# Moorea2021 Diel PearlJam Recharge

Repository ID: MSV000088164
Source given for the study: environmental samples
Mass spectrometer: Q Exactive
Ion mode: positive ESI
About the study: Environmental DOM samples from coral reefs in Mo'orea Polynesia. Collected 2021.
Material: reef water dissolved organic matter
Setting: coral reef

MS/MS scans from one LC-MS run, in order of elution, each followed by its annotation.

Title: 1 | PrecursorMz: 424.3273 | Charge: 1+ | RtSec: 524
81.0700	16 C6H9+
87.0443	30 C4H7O2+
89.0598	100 C4H9O2+
95.0856	38 C7H11+
99.0442	18 C5H7O2+
109.1011	18 C8H13+
133.0860	78 C6H13O3+
151.1485	29 C11H19+
165.0761	20 C6H13O5+
169.1588	73 C11H21O+
219.0658	20
239.1491	30 C10H23O6+
289.1638	15
407.3008	39 C21H43O7+ (NH3 lost)
$$$$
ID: Likely formula C21H42O7 ([M+NH4]+, ion C21H46NO7+). Estimated probability 0.97.

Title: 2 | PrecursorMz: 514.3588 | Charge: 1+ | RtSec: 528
85.0650	28 C5H9O+
87.0442	40 C4H7O2+
89.0599	100 C4H9O2+
121.0862	8 C5H13O3+
131.0704	21 C6H11O3+
133.0861	82 C6H13O3+
173.1175	41 C9H17O3+
177.1123	40 C8H17O4+
195.1228	17 C8H19O5+
207.1228	17 C9H19O5+
217.1437	15 C11H21O4+
261.1703	16 C13H25O5+
283.1755	15 C12H27O7+
379.2346	9
$$$$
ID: Likely formula C24H48O10 ([M+NH4]+, ion C24H52NO10+). Estimated probability 0.95.

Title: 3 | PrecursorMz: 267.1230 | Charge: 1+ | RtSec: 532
89.0599	6 C4H9O2+
95.0492	4 C6H7O+
105.0336	100 C7H5O+
117.0911	18 C6H13O2+
149.0599	68 C9H9O2+
177.0547	21 C10H9O3+ (C4H10O2 lost)
267.1207	7 precursor
$$$$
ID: Composition C14H19O5+; not identified further. This ion alone may not settle the call. Estimated probability 0.98.

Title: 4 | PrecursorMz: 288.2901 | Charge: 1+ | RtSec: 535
85.1013	1 C6H13+
88.0758	18
93.0701	2 C7H9+
106.0864	22
107.0856	3 C8H11+
113.0598	2
114.0631	1
125.0962	2 C8H13O+
135.0805	5
153.0912	14
171.1017	13
227.2006	5
270.2794	1 C17H36NO+ (H2O lost)
288.2899	100 precursor
$$$$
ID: Composition C17H38NO2+; not identified further. Class: Fatty Acyls. Estimated probability 0.99.

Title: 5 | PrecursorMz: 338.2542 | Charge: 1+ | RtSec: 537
87.0442	91 C4H7O2+
89.0598	11 C4H9O2+
109.1013	2
111.1169	6 C8H15+
131.0704	7 C6H11O3+
151.0967	13 C6H15O4+
171.1381	36 C10H19O2+
175.0967	100 C8H15O4+
193.1071	6 C8H17O5+
$$$$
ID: Likely formula C16H32O6 ([M+NH4]+, ion C16H36NO6+). Estimated probability 0.96.

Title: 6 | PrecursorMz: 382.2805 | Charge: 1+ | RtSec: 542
87.0443	100 C4H7O2+
89.0599	7 C4H9O2+
111.1169	3
131.0704	21 C6H11O3+
133.0861	4
195.1228	7 C8H19O5+
219.1229	19
237.1336	4
$$$$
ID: Likely formula C18H36O7 ([M+NH4]+, ion C18H40NO7+). Estimated probability 0.92.

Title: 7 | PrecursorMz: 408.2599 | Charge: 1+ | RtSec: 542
97.1013	38 C7H13+
101.0598	19 C5H9O2+
111.0442	71 C6H7O2+
125.0962	69 C8H13O+
129.0547	30 C6H9O3+
143.0705	25 C7H11O3+
155.0704	45 C8H11O3+
157.1225	44 C9H17O2+
161.0811	24 C7H13O4+
173.0811	42 C8H13O4+
187.0967	22 C9H15O4+
217.1073	100 C10H17O5+
329.1963	34 C17H29O6+ (C2H9NO2 lost)
359.2070	33 C18H31O7+ (CH7NO lost)
$$$$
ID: Likely formula C19H34O8 ([M+NH4]+, ion C19H38NO8+). Estimated probability 0.99.

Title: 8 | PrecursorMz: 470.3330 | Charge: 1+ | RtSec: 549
87.0443	100 C4H7O2+
89.0599	34 C4H9O2+
95.0492	3
97.0650	3
113.0598	6 C6H9O2+
117.0910	4 C6H13O2+
131.0704	33 C6H11O3+
133.0861	20 C6H13O3+
157.0862	3
175.0968	6 C8H15O4+
177.1124	5 C8H17O4+
219.1229	15 C10H19O5+
283.1757	8 C12H27O7+
307.1754	6
$$$$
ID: Likely formula C22H44O9 ([M+NH4]+, ion C22H48NO9+). Estimated probability 0.95.

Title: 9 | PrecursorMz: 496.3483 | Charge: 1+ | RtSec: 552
87.0442	100 C4H7O2+
89.0598	46 C4H9O2+
131.0705	24 C6H11O3+
133.0860	20 C6H13O3+
175.0967	10 C8H15O4+
177.1125	13 C8H17O4+
185.1174	69 C10H17O3+
219.1230	74 C10H19O5+
237.1335	30 C10H21O6+
261.1334	41 C12H21O6+
279.1440	26 C12H23O7+
361.2218	13
379.2322	15 C18H35O8+
496.3487	43 precursor
$$$$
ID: Likely formula C24H46O9 ([M+NH4]+, ion C24H50NO9+). Estimated probability 0.92.

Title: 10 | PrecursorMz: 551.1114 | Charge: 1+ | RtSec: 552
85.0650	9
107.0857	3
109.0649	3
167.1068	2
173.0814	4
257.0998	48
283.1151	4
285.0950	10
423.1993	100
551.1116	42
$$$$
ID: Not annotated.

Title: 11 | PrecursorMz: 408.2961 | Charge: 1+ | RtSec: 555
83.0857	7 C6H11+
85.0286	11 C4H5O2+
87.0442	100 C4H7O2+
89.0598	5 C4H9O2+
103.0390	7 C4H7O3+
105.0547	6 C4H9O3+
129.0546	6 C6H9O3+
131.0703	31 C6H11O3+
173.0809	16 C8H13O4+
191.0914	94 C8H15O5+
209.1020	9 C8H17O6+
273.1697	6
291.1804	28 C14H27O6+
408.2953	12 precursor
$$$$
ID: Likely formula C20H38O7 ([M+NH4]+, ion C20H42NO7+). Estimated probability 0.95.

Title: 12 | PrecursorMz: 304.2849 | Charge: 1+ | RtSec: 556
88.0760	4
107.0856	3
109.1015	4
113.0598	100 C6H9O2+
122.0815	5 C4H12NO3+
125.0598	2
127.1118	12 C8H15O+
226.1806	3
227.1838	17
256.2637	19 C16H34NO+ (CH4O2 lost)
259.2102	3
286.2532	3
287.1682	7
304.2862	51 precursor
$$$$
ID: Composition C17H38NO3+; not identified further. Estimated probability 0.95.

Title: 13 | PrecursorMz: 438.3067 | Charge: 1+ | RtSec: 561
85.0650	6 C5H9O+
87.0442	16 C4H7O2+
89.0599	52 C4H9O2+
97.1013	14 C7H13+
99.0806	15 C6H11O+
125.0962	31 C8H13O+
133.0861	100 C6H13O3+
149.0962	6 C10H13O+
151.0965	5 C6H15O4+
157.1225	37 C9H17O2+
217.1436	16 C11H21O4+
231.1593	25 C12H23O4+
241.1799	14
249.1702	9 C12H25O5+
$$$$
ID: Likely formula C21H40O8 ([M+NH4]+, ion C21H44NO8+). Estimated probability 0.95.

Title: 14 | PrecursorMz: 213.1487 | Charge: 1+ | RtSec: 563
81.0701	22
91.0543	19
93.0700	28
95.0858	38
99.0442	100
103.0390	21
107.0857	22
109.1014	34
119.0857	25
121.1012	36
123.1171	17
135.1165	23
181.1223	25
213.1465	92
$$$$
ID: Unassigned.

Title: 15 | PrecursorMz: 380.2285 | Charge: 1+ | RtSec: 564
87.0442	17 C4H7O2+
109.1013	19 C8H13+
111.0442	31 C6H7O2+
115.0754	20 C6H11O2+
143.0704	17 C7H11O3+
155.0704	55 C8H11O3+
156.1021	55 C8H14NO2+
159.1018	100 C8H15O3+
169.1589	46 C11H21O+
172.1335	23 C9H18NO2+
173.1175	17 C9H17O3+
173.1328	15 C13H17+
187.0966	100 C9H15O4+
191.1431	17 C13H19O+
$$$$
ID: Composition C17H34NO8+; not identified further. Estimated probability 0.98.

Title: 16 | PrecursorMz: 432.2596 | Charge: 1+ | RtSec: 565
107.0856	23 C8H11+
109.0649	9 C7H9O+
111.0442	15 C6H7O2+
115.0754	9 C6H11O2+
121.1012	17 C9H13+
149.0963	78 C10H13O+
155.0704	25 C8H11O3+
167.1068	45 C10H15O2+
187.0966	100 C9H15O4+
193.1223	17 C12H17O2+
210.1852	10 C13H24NO+
211.1330	46 C12H19O3+
217.1066	9 C10H17O5+
365.1961	8 C20H29O6+ (CH9NO2 lost)
$$$$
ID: Likely formula C21H34O8 ([M+NH4]+, ion C21H38NO8+). Estimated probability 1.00.

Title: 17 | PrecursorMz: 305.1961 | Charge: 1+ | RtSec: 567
83.0494	11 C5H7O+
89.0598	25 C4H9O2+
97.0650	7 C6H9O+
107.0704	4
111.0442	50 C6H7O2+
115.0754	35 C6H11O2+
129.0547	26 C6H9O3+
143.0704	22 C7H11O3+
145.1225	13 C8H17O2+
155.0704	50 C8H11O3+
161.0811	20 C7H13O4+
163.1331	11 C8H19O3+
187.0966	100 C9H15O4+
217.1072	5 C10H17O5+ (C5H12O lost)
$$$$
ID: Likely formula C15H28O6 ([M+H]+, ion C15H29O6+). Class: Fatty Acyls. Estimated probability 1.00.

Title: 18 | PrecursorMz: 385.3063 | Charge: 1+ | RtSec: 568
81.0702	6 C6H9+
83.0858	5 C6H11+
98.0966	52 C6H12N+
99.0807	5 C6H11O+
111.0440	4
116.1073	8 C6H14NO+
128.0706	7 C6H10NO2+
198.1489	26 C11H20NO2+
208.1333	9 C12H18NO2+
210.1492	4 C12H20NO2+
225.1601	20 C12H21N2O2+
226.1440	100 C12H20NO3+
228.1597	7 C12H22NO3+
243.1707	34 C12H23N2O3+
$$$$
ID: Best ion formula, uncertain: C21H41N2O4+. Estimated probability 0.79.

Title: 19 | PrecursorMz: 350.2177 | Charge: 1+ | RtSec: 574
83.0493	4
105.0335	5 C7H5O+
111.0442	10 C6H7O2+
115.0755	4
129.0910	100 C7H13O2+
143.0706	5 C7H11O3+
149.0601	4
155.0704	13 C8H11O3+
159.0653	23 C7H11O4+
183.1745	8 C12H23O+
187.0966	51 C9H15O4+
215.1279	32 C11H19O4+
217.1073	8 C10H17O5+
259.1541	12 C13H23O5+ (C3H9NO2 lost)
$$$$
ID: Likely formula C16H28O7 ([M+NH4]+, ion C16H32NO7+). Estimated probability 0.98.

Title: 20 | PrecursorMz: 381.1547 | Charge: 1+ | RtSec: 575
83.0494	18 C5H7O+
97.0648	8 C6H9O+
105.0336	100 C7H5O+
111.0441	83 C6H7O2+
115.0755	56 C6H11O2+
129.0547	29 C6H9O3+
143.0705	31 C7H11O3+
149.0599	99 C9H9O2+
155.0704	34 C8H11O3+
161.0809	23 C7H13O4+
177.0548	78 C10H9O3+
187.0966	28 C9H15O4+
239.0916	29 C12H15O5+
331.1178	18 C18H19O6+ (CH6O2 lost)
$$$$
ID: Likely formula C19H24O8 ([M+H]+, ion C19H25O8+). Estimated probability 0.76.

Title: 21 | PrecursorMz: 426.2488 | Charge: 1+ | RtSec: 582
89.0598	4
111.0442	12 C6H7O2+
115.0755	7 C6H11O2+
129.0546	6 C6H9O3+
133.0650	9 C9H9O+
143.0704	14 C7H11O3+
155.0705	7 C8H11O3+
161.0606	9 C10H9O2+
161.0813	18 C7H13O4+
161.0963	100 C11H13O+
173.0810	7 C8H13O4+
187.0967	19 C9H15O4+
217.1074	49 C10H17O5+
249.1334	26 C11H21O6+
$$$$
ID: Likely formula C22H32O7 ([M+NH4]+, ion C22H36NO7+). Estimated probability 0.93.

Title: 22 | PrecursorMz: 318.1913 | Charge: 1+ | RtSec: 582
83.0493	3
87.0442	8 C4H7O2+
97.0649	2
111.0442	21 C6H7O2+
115.0754	15 C6H11O2+
129.0547	9 C6H9O3+
141.0911	100 C8H13O2+
143.0703	17 C7H11O3+
161.0810	16 C7H13O4+
215.1280	5 C11H19O4+
287.1490	3
$$$$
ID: Composition C15H28NO6+; not identified further. Estimated probability 1.00.

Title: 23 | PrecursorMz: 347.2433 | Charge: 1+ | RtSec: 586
81.0702	37 C6H9+
83.0858	17 C6H11+
85.0650	76 C5H9O+
99.0806	27 C6H11O+
123.1170	25 C9H15+
124.1204	21
127.1119	29 C8H15O+
128.1153	19
129.0911	100 C7H13O2+
137.0963	21 C9H13O+
139.1120	37 C9H15O+
141.0912	21 C8H13O2+
143.1069	56 C8H15O2+
171.1381	26 C10H19O2+
$$$$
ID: Best ion formula, uncertain: C18H35O6+. Estimated probability 0.59.

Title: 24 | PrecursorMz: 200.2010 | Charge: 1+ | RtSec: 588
81.0701	14 C6H9+
85.0649	9 C5H9O+
91.0542	2
95.0857	17 C7H11+
99.0804	2 C6H11O+
105.0699	2
119.0856	2
121.1014	3
123.1170	3 C9H15+ (C3H11NO lost)
128.9510	5
147.1169	11
165.1278	7
183.1387	4
200.2010	100 precursor
$$$$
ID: Composition C12H26NO+; not identified further. Estimated probability 0.98.

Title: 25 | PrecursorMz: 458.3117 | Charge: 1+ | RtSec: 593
83.0858	12 C6H11+
87.0442	8 C4H7O2+
93.0700	6 C7H9+
107.0857	5 C8H11+
116.0707	7
117.0547	100 C5H9O3+
121.0651	11 C8H9O+
143.1430	7 C9H19O+
147.0803	4 C10H11O+
161.0962	5 C11H13O+
165.0911	13 C10H13O2+
237.1485	7 C14H21O3+
289.2167	9
299.1489	14 C15H23O6+
$$$$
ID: Likely formula C24H40O7 ([M+NH4]+, ion C24H44NO7+). Estimated probability 0.97.

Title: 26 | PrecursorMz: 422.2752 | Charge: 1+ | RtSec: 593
87.0442	46 C4H7O2+
111.0441	32 C6H7O2+
115.0755	19 C6H11O2+
129.0546	13 C6H9O3+
139.1118	14 C9H15O+
143.0704	31 C7H11O3+
155.0703	30 C8H11O3+
161.0810	36 C7H13O4+
173.0810	20 C8H13O4+
183.1381	63 C11H19O2+
187.0966	100 C9H15O4+
201.1486	46 C11H21O3+
217.1072	65 C10H17O5+
249.1333	28 C11H21O6+
$$$$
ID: Likely formula C20H36O8 ([M+NH4]+, ion C20H40NO8+). Estimated probability 0.95.

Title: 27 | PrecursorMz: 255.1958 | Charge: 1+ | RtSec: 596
81.0702	7 C6H9+
83.0857	86 C6H11+
93.0700	9 C7H9+
95.0857	13 C7H11+
97.0650	8 C6H9O+
109.1012	15 C8H13+
115.0391	11 C5H7O3+
119.0857	9 C9H11+
135.1169	7 C10H15+
137.0962	29 C9H13O+
155.1068	100 C9H15O2+
173.1175	30 C9H17O3+ (C6H10 lost)
205.1955	7
223.0965	12
$$$$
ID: Composition C15H27O3+; not identified further. Estimated probability 1.00.

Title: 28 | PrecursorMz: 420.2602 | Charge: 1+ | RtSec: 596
93.0701	19 C7H9+
95.0857	38 C7H11+
99.0440	24 C5H7O2+
105.0337	20 C7H5O+
109.1012	37 C8H13+
113.0598	21 C6H9O2+
115.0755	20 C6H11O2+
129.0183	33 C5H5O4+
137.0962	20 C9H13O+
155.0705	26 C8H11O3+
155.1069	91 C9H15O2+
187.0968	100 C9H15O4+
199.1328	76 C11H19O3+
217.1077	21 C10H17O5+
$$$$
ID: Likely formula C20H34O8 ([M+NH4]+, ion C20H38NO8+). Estimated probability 0.97.

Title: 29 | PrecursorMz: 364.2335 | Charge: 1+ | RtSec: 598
83.0857	4 C6H11+
99.0805	4
105.0546	4
111.0441	8 C6H7O2+
115.0754	5 C6H11O2+
143.0708	4 C7H11O3+
143.1068	100 C8H15O2+
155.0704	12 C8H11O3+
156.1021	8 C8H14NO2+
187.0967	47 C9H15O4+
199.1330	6 C11H19O3+
215.1281	8 C11H19O4+
217.1053	7
217.1258	4
$$$$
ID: Likely formula C17H30O7 ([M+NH4]+, ion C17H34NO7+). Estimated probability 0.94.

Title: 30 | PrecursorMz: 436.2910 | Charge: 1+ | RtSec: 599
93.0701	30 C7H9+
97.0649	24 C6H9O+
107.0856	28 C8H11+
111.0442	40 C6H7O2+
115.0755	21 C6H11O2+
135.1169	76 C10H15+
143.0705	38 C7H11O3+
153.1277	34 C10H17O+
161.0813	34 C7H13O4+
171.1379	26 C10H19O2+
173.0813	23 C8H13O4+
187.0968	43 C9H15O4+
217.1073	100 C10H17O5+
249.1332	42 C11H21O6+
$$$$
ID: Likely formula C21H38O8 ([M+NH4]+, ion C21H42NO8+). Estimated probability 0.96.

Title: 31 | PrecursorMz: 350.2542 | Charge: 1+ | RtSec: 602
81.0701	10 C6H9+
83.0857	13 C6H11+
95.0857	11 C7H11+
97.1013	10 C7H13+
107.0857	14 C8H11+
109.1011	11 C8H13+
125.0961	15 C8H13O+
131.1069	12 C7H15O2+
135.1170	18 C10H15+
153.1274	11 C10H17O+
203.1277	13 C10H19O4+
243.1594	92
250.1441	51
257.1750	100 C14H25O4+ (C3H11NO2 lost)
$$$$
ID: Likely formula C17H32O6 ([M+NH4]+, ion C17H36NO6+). Estimated probability 0.96.

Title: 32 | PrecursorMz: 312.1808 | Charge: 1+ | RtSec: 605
89.0597	14 C4H9O2+
101.0961	2
105.0335	76 C7H5O+
145.1223	5 C8H17O2+
149.0597	100 C9H9O2+
177.0546	30
239.0914	8 C12H15O5+ (C4H11N lost)
295.1539	4 C16H23O5+ (NH3 lost)
$$$$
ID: Composition C16H26NO5+; not identified further. Estimated probability 1.00.

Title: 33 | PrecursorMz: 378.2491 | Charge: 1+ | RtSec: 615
85.1014	3
111.0442	7 C6H7O2+
113.0962	3
115.0755	5 C6H11O2+
129.0548	3
143.0704	4
155.0704	12 C8H11O3+
157.1225	100 C9H17O2+
161.0811	3
185.1173	3
187.0966	43 C9H15O4+
199.1329	8 C11H19O3+
217.1073	7 C10H17O5+
285.2063	7 C16H29O4+ (C2H7NO3 lost)
$$$$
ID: Likely formula C18H32O7 ([M+NH4]+, ion C18H36NO7+). Class: Fatty Acyls. Estimated probability 1.00.
